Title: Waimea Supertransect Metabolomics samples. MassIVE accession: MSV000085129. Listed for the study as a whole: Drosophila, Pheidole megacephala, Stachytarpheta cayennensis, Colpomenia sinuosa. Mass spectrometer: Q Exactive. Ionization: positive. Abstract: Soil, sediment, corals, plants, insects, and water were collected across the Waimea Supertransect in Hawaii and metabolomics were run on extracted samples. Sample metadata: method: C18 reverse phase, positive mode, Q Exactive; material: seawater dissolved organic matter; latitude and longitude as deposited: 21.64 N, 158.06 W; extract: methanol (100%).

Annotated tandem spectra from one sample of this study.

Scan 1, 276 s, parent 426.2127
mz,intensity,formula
101.0603,100,C5H9O2+
377.1601,33,C20H25O7+ (CH7NO lost)
391.1734,22,
331.1548,20,C19H23O5+ (C2H9NO3 lost)
359.1490,20,C20H23O6+ (CH9NO2 lost)
299.1284,18,C18H19O4+
349.1654,17,C19H25O6+ (C2H7NO2 lost)
229.1224,15,C15H17O2+
373.2027,15,
313.1443,14,C19H21O4+
129.0548,13,C6H9O3+
257.1168,13,
271.1334,13,
359.1869,13,
Annotation: Ion C21H32NO8+, likely [M+NH4]+ of C21H28O8; structure open.

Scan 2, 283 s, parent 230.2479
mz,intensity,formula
230.2481,100,precursor
130.1229,27,C7H16NO+
212.2372,5,C14H30N+ (H2O lost)
124.0870,4,
213.0690,2,
95.0860,2,C7H11+
198.0554,2,
174.1135,2,
112.1123,1,C7H14N+
148.0872,1,
Annotation: Ion C14H32NO+, likely [M+H]+ of C14H31NO; structure open.

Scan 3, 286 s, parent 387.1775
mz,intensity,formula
387.1799,100,precursor
135.0808,31,C9H11O+
369.1676,28,C20H26NaO5+ (H2O lost)
369.2087,25,
327.1603,25,C20H23O4+ (H5NaO2 lost)
228.1964,24,
309.1501,21,C20H21O3+ (H7NaO3 lost)
145.1014,21,C11H13+
355.1533,21,C19H24NaO5+ (CH4O lost)
341.2140,20,
119.0856,19,C9H11+
203.1080,19,C13H15O2+
107.0864,19,C8H11+
175.1128,19,C12H15O+
Annotation: Ion C20H28NaO6+, likely [M+Na]+ of C20H28O6; structure open.

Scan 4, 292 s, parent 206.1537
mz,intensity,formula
206.1542,100,precursor
133.0651,90,C9H9O+ (C4H11N lost)
100.0763,26,C5H10NO+
119.0496,10,C8H7O+ (C5H13N lost)
105.0706,4,C8H9+
Annotation: Ion C13H20NO+, likely [M+H]+ of C13H19NO; structure open. Class: Benzene and substituted derivatives.

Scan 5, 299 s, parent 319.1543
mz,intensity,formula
151.0755,100,C9H11O2+
195.1018,49,C11H15O3+
319.1534,21,precursor
137.0600,16,C8H9O2+
91.0549,15,C7H7+
119.0495,15,C8H7O+
180.0783,12,C10H12O3+•
259.1322,9,
199.1119,7,
241.1222,7,
287.1277,6,
227.1065,6,
245.1175,6,
165.0546,6,C9H9O3+
Annotation: [M+H]+ of C18H22O5. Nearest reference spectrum Erianin, COc1c(OC)cc(CCc2ccc(OC)c(O)c2)cc1OC; the fit is partial, so an isomer is as likely. Class: Stilbenes.

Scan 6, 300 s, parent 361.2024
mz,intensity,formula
361.2006,100,precursor
283.1697,54,C19H23O2+ (C2H6O3 lost)
343.1911,47,C21H27O4+ (H2O lost)
329.1753,41,C20H25O4+ (CH4O lost)
301.1453,39,C18H21O4+ (C3H8O lost)
241.1217,38,
329.1387,38,
283.1340,38,C18H19O3+ (C3H10O2 lost)
311.1651,37,C20H23O3+ (CH6O2 lost)
301.1757,36,
269.1189,30,
255.1365,30,
227.1076,29,C15H15O2+
199.1126,29,C14H15O+
Annotation: Ion formula C21H29O5+; adduct and structure open.

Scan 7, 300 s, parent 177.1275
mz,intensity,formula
177.1276,100,precursor
117.0703,19,C9H9+ (C3H8O lost)
159.1170,15,C12H15+ (H2O lost)
119.0859,7,C9H11+ (C3H6O lost)
107.0861,5,C8H11+ (C4H6O lost)
131.0858,5,C10H11+ (C2H6O lost)
83.0499,4,C5H7O+ (C7H10 lost)
97.0654,4,C6H9O+ (C6H8 lost)
93.0705,4,C7H9+ (C5H8O lost)
105.0705,3,C8H9+ (C4H8O lost)
121.0650,3,C8H9O+ (C4H8 lost)
149.0235,3,
91.0548,2,C7H7+ (C5H10O lost)
133.1016,2,C10H13+ (C2H4O lost)
Annotation: Ion formula C12H17O+; adduct and structure open.

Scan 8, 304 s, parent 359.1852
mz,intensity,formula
359.1859,100,precursor
299.1656,40,C19H23O3+ (C2H4O2 lost)
327.1603,38,C20H23O4+ (CH4O lost)
299.1289,31,C18H19O4+ (C3H8O lost)
309.1504,27,C20H21O3+ (CH6O2 lost)
281.1549,27,C19H21O2+ (C2H6O3 lost)
225.1280,25,C16H17O+
133.1015,24,C10H13+
285.1501,23,C18H21O3+ (C3H6O2 lost)
267.1397,23,C18H19O2+ (C3H8O3 lost)
211.1122,22,C15H15O+
327.1246,21,
341.1761,20,C21H25O4+ (H2O lost)
281.1187,20,C18H17O3+ (C3H10O2 lost)
Annotation: Ion formula C21H27O5+; adduct and structure open.

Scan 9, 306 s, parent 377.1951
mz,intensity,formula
377.1952,100,precursor
345.1701,55,C20H25O5+ (CH4O lost)
317.1751,40,C19H25O4+ (C2H4O2 lost)
299.1649,40,C19H23O3+ (C2H6O3 lost)
285.1491,39,C18H21O3+ (C3H8O3 lost)
119.0860,30,C9H11+
303.1597,30,C18H23O4+ (C3H6O2 lost)
359.1856,29,C21H27O5+ (H2O lost)
133.1010,28,C10H13+
157.1017,27,C12H13+
327.1592,26,C20H23O4+ (CH6O2 lost)
93.0705,25,C7H9+
107.0863,25,C8H11+
257.1534,24,C17H21O2+
Annotation: Ion formula C21H29O6+; adduct and structure open.

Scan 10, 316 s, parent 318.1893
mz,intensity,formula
113.0601,100,C6H9O2+
177.0913,39,
209.1174,36,C12H17O3+
149.0964,35,C10H13O+
237.1122,33,C13H17O4+ (C2H11NO2 lost)
269.1400,29,C14H21O5+ (CH7NO lost)
121.1014,17,C9H13+
241.1440,14,C13H21O4+ (C2H7NO2 lost)
191.1073,12,C12H15O2+
107.0862,9,C8H11+
181.1231,9,C11H17O2+
163.0760,8,C10H11O2+
300.2013,7,
135.0811,6,C9H11O+
Annotation: Ion C15H28NO6+, likely [M+NH4]+ of C15H24O6; structure open.

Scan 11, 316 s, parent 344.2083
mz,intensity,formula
263.1280,100,C15H19O4+ (C2H11NO2 lost)
203.1069,71,
231.1018,70,C14H15O3+
235.1326,24,
175.1120,23,C12H15O+
295.1554,19,C16H23O5+ (CH7NO lost)
217.1232,16,C14H17O2+
189.0913,14,C12H13O2+
185.0963,12,C13H13O+
221.1165,11,
161.0963,11,C11H13O+
213.0910,9,C14H13O2+
118.0867,9,
277.1440,8,C16H21O4+ (CH9NO2 lost)
Annotation: Ion C17H30NO6+, likely [M+NH4]+ of C17H26O6; structure open.

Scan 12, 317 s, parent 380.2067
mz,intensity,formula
195.1019,100,C11H15O3+
181.0863,58,C10H13O3+
363.1801,57,C20H27O6+ (NH3 lost)
180.0784,23,C10H12O3+•
303.1597,23,C18H23O4+ (C2H7NO2 lost)
285.1855,13,C19H25O2+ (CH5NO4 lost)
271.1339,13,C17H19O3+
331.1921,12,
331.1548,12,C19H23O5+ (CH7NO lost)
257.1173,12,
345.2066,11,
313.1803,8,
303.1958,7,C19H27O3+ (CH3NO3 lost)
285.1493,7,C18H21O3+ (C2H9NO3 lost)
Annotation: Ion C20H30NO6+, likely [M+NH4]+ of C20H26O6; structure open.
Possible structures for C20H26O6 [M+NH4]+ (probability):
  COc1cc(CCc2cc(OC)c(OC)c(OC)c2)cc(OC)c1OC (0.12)
  none of these (0.88)

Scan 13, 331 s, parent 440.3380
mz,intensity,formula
369.2792,100,C25H37O2+ (H9NO3 lost)
387.2900,33,C25H39O3+ (2 H2O + NH3 lost)
337.2531,15,C24H33O+
319.2424,10,
227.1435,9,
213.1639,8,C16H21+
115.0756,6,C6H11O2+
159.1170,6,C12H15+
199.1487,6,C15H19+
107.0862,5,
227.1787,5,
133.1014,5,
209.1329,5,C16H17+
145.1014,5,
Annotation: Level 3: C25H42O5 | [M+NH4]+ | Cholic Acid, Methyl Ester or isomer | C1CC(O)CC2CC(O)C3C(CC(O)C4(C)C(C(C)CCC(=O)OC)CCC34)C12C. (Lipids and lipid-like molecules / Steroids and steroid derivatives)

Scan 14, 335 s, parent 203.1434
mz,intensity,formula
203.1434,100,precursor
119.0859,50,C9H11+ (C5H8O lost)
105.0704,31,C8H9+ (C6H10O lost)
161.1326,24,C12H17+ (C2H2O lost)
147.0806,19,C10H11O+ (C4H8 lost)
161.0962,16,C11H13O+ (C3H6 lost)
133.1015,12,C10H13+ (C4H6O lost)
185.1328,10,C14H17+ (H2O lost)
143.0857,10,C11H11+ (C3H8O lost)
157.1013,7,C12H13+ (C2H6O lost)
131.0859,5,C10H11+ (C4H8O lost)
147.1167,4,C11H15+ (C3H4O lost)
159.1169,4,C12H15+ (C2H4O lost)
175.1484,4,C13H19+ (CO lost)
Annotation: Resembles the [M+H-H2O]+ spectrum of 3-(2-methylpropyl)-3a,4,5,6-tetrahydro-2-benzofuran-1(3h)-one (CC(C)CC1OC(=O)C2=CCCCC21, m/z 177.1274); the precursor differs by +C2H2. That gives C14H19O+. Probably C2H2 more (two carbons and a double bond); the site is not known. Treat the relationship as a lead only.

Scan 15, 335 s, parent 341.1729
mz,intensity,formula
267.1382,100,C18H19O2+ (C3H6O2 lost)
341.1749,59,precursor
252.1147,33,C17H16O2+•
326.1516,32,C20H22O4+•
309.1483,29,C20H21O3+ (CH4O lost)
254.1304,27,C17H18O2+•
223.1120,17,C16H15O+
253.1226,12,C17H17O2+ (C4H8O2 lost)
249.1279,11,C18H17O+ (C3H8O3 lost)
310.1565,8,
239.1068,7,C16H15O2+
278.1301,7,
277.1229,6,C19H17O2+ (C2H8O2 lost)
235.1126,6,C17H15O+
Annotation: Ion formula C21H25O4+; adduct and structure open.

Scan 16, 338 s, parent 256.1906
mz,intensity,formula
153.1276,100,C10H17O+
104.0711,42,C4H10NO2+
83.0863,25,C6H11+
224.1648,16,C13H22NO2+ (CH4O lost)
256.1909,14,precursor
93.0705,10,C7H9+
135.1171,10,C10H15+
107.0860,9,C8H11+
97.0654,9,C6H9O+
79.0550,6,C6H7+
Annotation: Ion C14H26NO3+, likely [M+H]+ of C14H25NO3; structure open. Class: Carboxylic acids and derivatives.
Possible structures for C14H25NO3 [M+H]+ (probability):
  CCCCCCCC=CC(=O)NC(C)C(=O)OC (in silico) (0.15)
  none of these (0.85)

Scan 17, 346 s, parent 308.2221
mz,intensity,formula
191.1797,100,C14H23+
231.1383,31,C15H19O2+ (C3H11NO lost)
95.0862,25,C7H11+
109.1017,24,C8H13+
121.1016,16,C9H13+
219.1747,14,C15H23O+ (C3H7NO2 lost)
135.1172,13,C10H15+
171.1171,13,
308.2221,10,precursor
107.0861,7,C8H11+
123.1172,6,C9H15+
149.1328,6,C11H17+
151.0967,6,
89.0605,5,
Annotation: Ion formula C18H30NO3+; adduct and structure open.

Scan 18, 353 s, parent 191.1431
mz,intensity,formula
191.1432,100,precursor
149.0964,25,C10H13O+ (C3H6 lost)
149.1330,24,C11H17+ (C2H2O lost)
107.0861,23,C8H11+ (C5H8O lost)
135.0809,14,C9H11O+ (C4H8 lost)
131.0861,13,C10H11+ (C3H8O lost)
173.1327,13,C13H17+ (H2O lost)
145.1016,10,C11H13+ (C2H6O lost)
133.1014,10,C10H13+ (C3H6O lost)
93.0705,8,C7H9+ (C6H10O lost)
105.0704,7,C8H9+ (C5H10O lost)
119.0864,7,C9H11+ (C4H8O lost)
147.1166,7,C11H15+ (C2H4O lost)
121.1014,7,C9H13+ (C4H6O lost)
Annotation: Ion formula C13H19O+; adduct and structure open.

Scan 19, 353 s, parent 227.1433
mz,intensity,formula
227.1433,100,precursor
157.1014,41,C12H13+ (C4H6O lost)
142.0779,12,C11H10+•
90.9773,5,
199.1483,4,C15H19+ (CO lost)
95.0861,2,C7H11+
141.0704,2,C11H9+ (C5H10O lost)
Annotation: Ion formula C16H19O+; adduct and structure open.

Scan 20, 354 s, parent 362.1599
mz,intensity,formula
234.1128,100,C13H16NO3+
203.0943,29,C12H13NO2+•
362.1603,24,precursor
219.0894,12,C12H13NO3+•
250.1440,11,C14H20NO3+
160.0758,6,C10H10NO+
Annotation: Ion C19H24NO6+, likely [M+H]+ of C19H23NO6; structure open.

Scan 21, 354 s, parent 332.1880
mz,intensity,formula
223.1121,100,C16H15O+
283.1332,94,C18H19O3+ (CH7NO lost)
255.1382,19,C17H19O2+ (C2H7NO2 lost)
241.1221,15,
258.1506,4,C16H20NO2+ (C3H6O2 lost)
315.1979,4,
251.1069,4,C17H15O2+ (C2H11NO2 lost)
Annotation: Ion C19H26NO4+, likely [M+NH4]+ of C19H22O4; structure open.

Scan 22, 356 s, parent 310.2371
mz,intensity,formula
233.1538,100,C15H21O2+ (C3H11NO lost)
205.1590,33,C14H21O+
191.1432,27,C13H19O+
265.1801,27,C16H25O3+ (C2H7N lost)
247.1698,19,C16H23O2+ (C2H9NO lost)
147.1170,14,C11H15+
173.1325,12,
163.1122,11,C11H15O+
145.1015,8,C11H13+
187.1486,8,
215.1438,7,C15H19O+ (C3H13NO2 lost)
261.1489,7,
187.1124,7,
201.1277,7,
Annotation: Ion formula C18H32NO3+; adduct and structure open.

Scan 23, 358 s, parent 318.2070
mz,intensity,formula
244.1698,100,C16H22NO+ (C3H6O2 lost)
286.1805,91,C18H24NO2+ (CH4O lost)
318.2073,90,precursor
178.0864,25,C10H12NO2+
109.1017,17,C8H13+
Annotation: Best ion formula, uncertain: C19H28NO3+. This ion alone may not settle the call.

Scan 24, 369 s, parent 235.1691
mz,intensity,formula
179.1068,100,C11H15O2+ (C4H8 lost)
235.1693,93,precursor
151.1120,93,C10H15O+ (C5H8O lost)
163.1118,68,C11H15O+ (C4H8O lost)
175.1482,62,C13H19+ (C2H4O2 lost)
121.1015,47,C9H13+
189.1639,47,C14H21+ (CH2O2 lost)
119.0859,44,C9H11+
207.1745,42,C14H23O+ (CO lost)
133.1014,38,C10H13+
105.0704,34,C8H9+
107.0860,33,C8H11+
93.0705,33,C7H9+
217.1593,30,C15H21O+ (H2O lost)
Annotation: Ion formula C15H23O2+; adduct and structure open.

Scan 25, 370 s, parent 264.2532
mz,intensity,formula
107.0708,100,C4H11O3+
89.0604,91,
85.1019,36,C6H13+
247.2271,28,C14H31O3+ (NH3 lost)
Annotation: Ion C14H34NO3+, likely [M+NH4]+ of C14H30O3; structure open. Class: Organooxygen compounds.
Possible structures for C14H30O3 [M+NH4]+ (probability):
  2-(2-decoxyethoxy)ethanol, CCCCCCCCCCOCCOCCO (0.30)
  2-[2-(8-methylnonoxy)ethoxy]ethanol, CC(C)CCCCCCCOCCOCCO (0.07)
  none of these (0.63)

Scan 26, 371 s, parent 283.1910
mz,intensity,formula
163.1119,100,C11H15O+
137.0963,60,C9H13O+
251.1648,58,C15H23O3+ (CH4O lost)
233.1539,54,C15H21O2+ (CH6O2 lost)
121.1017,40,C9H13+
145.1015,30,C11H13+
135.1169,25,C10H15+
191.1429,23,C13H19O+ (C3H8O3 lost)
93.0705,20,C7H9+
95.0860,18,C7H11+
283.1880,17,
119.0859,17,C9H11+
265.2163,13,
121.0653,12,C8H9O+
Annotation: Ion C16H27O4+, likely [M+H]+ of C16H26O4; structure open.

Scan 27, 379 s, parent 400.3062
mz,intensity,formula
271.1541,100,C14H23O5+
121.0651,52,C8H9O+
165.0914,42,C10H13O2+
89.0604,32,
133.0864,21,
129.0914,12,C7H13O2+
95.0861,10,C7H11+
272.0691,9,
81.0705,8,C6H9+
93.0707,8,C7H9+
233.1903,8,
383.2787,7,
119.0861,7,C9H11+
209.1184,7,C12H17O3+
Annotation: Ion formula C22H42NO5+; adduct and structure open. Class: Benzene and substituted derivatives.

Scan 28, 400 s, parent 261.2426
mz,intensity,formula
85.1019,100,C6H13+
103.0759,14,C5H11O2+
87.0811,11,C5H11O+
Annotation: Ion formula C15H33O3+; adduct and structure open.

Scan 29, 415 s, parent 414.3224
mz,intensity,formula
271.1541,100,C14H23O5+
121.0651,74,C8H9O+
89.0604,53,
165.0913,40,C10H13O2+
133.0862,25,
85.1019,16,C6H13+
209.1175,12,C12H17O3+
93.0705,8,C7H9+
177.1129,7,
247.2066,7,
397.2941,7,
147.0802,6,C10H11O+
309.3036,4,
95.0500,4,C6H7O+
Annotation: Ion formula C23H44NO5+; adduct and structure open.

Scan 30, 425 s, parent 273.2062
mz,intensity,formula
111.0445,100,C6H7O2+
143.0705,97,C7H11O3+
161.0810,76,C7H13O4+
115.0758,60,C6H11O2+
129.0549,30,C6H9O3+
83.0499,15,C5H7O+
101.0602,11,C5H9O2+
97.0653,10,C6H9O+
147.0656,5,C6H11O4+
Annotation: Ion C15H29O4+, likely [M+H]+ of C15H28O4; structure open. Class: Fatty Acyls.

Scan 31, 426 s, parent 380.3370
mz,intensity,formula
89.0604,100,
85.1019,23,C6H13+
195.1228,18,C8H19O5+
131.1069,14,C7H15O2+
229.2168,12,
363.3114,11,C20H43O5+ (NH3 lost)
133.0861,9,
287.2588,8,C17H35O3+ (C3H11NO2 lost)
87.0447,7,C4H7O2+
83.0863,5,C6H11+
147.1020,4,C7H15O3+
Annotation: [M+NH4]+ of C20H42O5: 3,6,9,12-Tetraoxatetracosan-1-ol, CCCCCCCCCCCCOCCOCCOCCOCCO, or an isomer much like it. Class: Organooxygen compounds.
Possible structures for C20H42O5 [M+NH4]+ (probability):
  3,6,9,12-Tetraoxatetracosan-1-ol, CCCCCCCCCCCCOCCOCCOCCOCCO (0.29)
  CCCCCCCCCCOCCOCCOCC(C)OCC(C)O (in silico) (0.07)
  none of these (0.64)

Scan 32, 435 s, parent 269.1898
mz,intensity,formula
269.1902,100,precursor
213.1277,30,C15H17O+ (C4H8 lost)
227.1435,16,C16H19O+ (C3H6 lost)
171.0806,16,C12H11O+ (C7H14 lost)
95.0861,14,C7H11+
175.1121,8,C12H15O+ (C7H10 lost)
226.1358,3,
242.2474,2,
121.0651,2,C8H9O+
209.1332,2,C16H17+ (C3H8O lost)
187.1113,2,
213.1071,2,
88.0763,1,
105.0705,1,C8H9+
Annotation: Ion formula C19H25O+; adduct and structure open.

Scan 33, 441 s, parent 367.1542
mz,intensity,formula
247.0967,100,C14H15O4+
105.0340,39,C7H5O+
349.1438,17,C22H21O4+ (H2O lost)
367.1539,15,precursor
Annotation: Ion formula C22H23O5+; adduct and structure open.

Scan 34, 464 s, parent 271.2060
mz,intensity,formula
271.2057,100,precursor
109.1016,55,C8H13+
187.1119,46,C13H15O+ (C6H12 lost)
161.0965,10,C11H13O+
163.1117,9,C11H15O+
215.1430,8,C15H19O+ (C4H8 lost)
253.1953,8,C19H25+ (H2O lost)
159.1166,4,C12H15+
243.2113,4,C18H27+ (CO lost)
229.1585,3,C16H21O+ (C3H6 lost)
81.0705,3,C6H9+
173.0965,3,C12H13O+ (C7H14 lost)
243.1742,2,C17H23O+ (C2H4 lost)
Annotation: Ion formula C19H27O+; adduct and structure open.
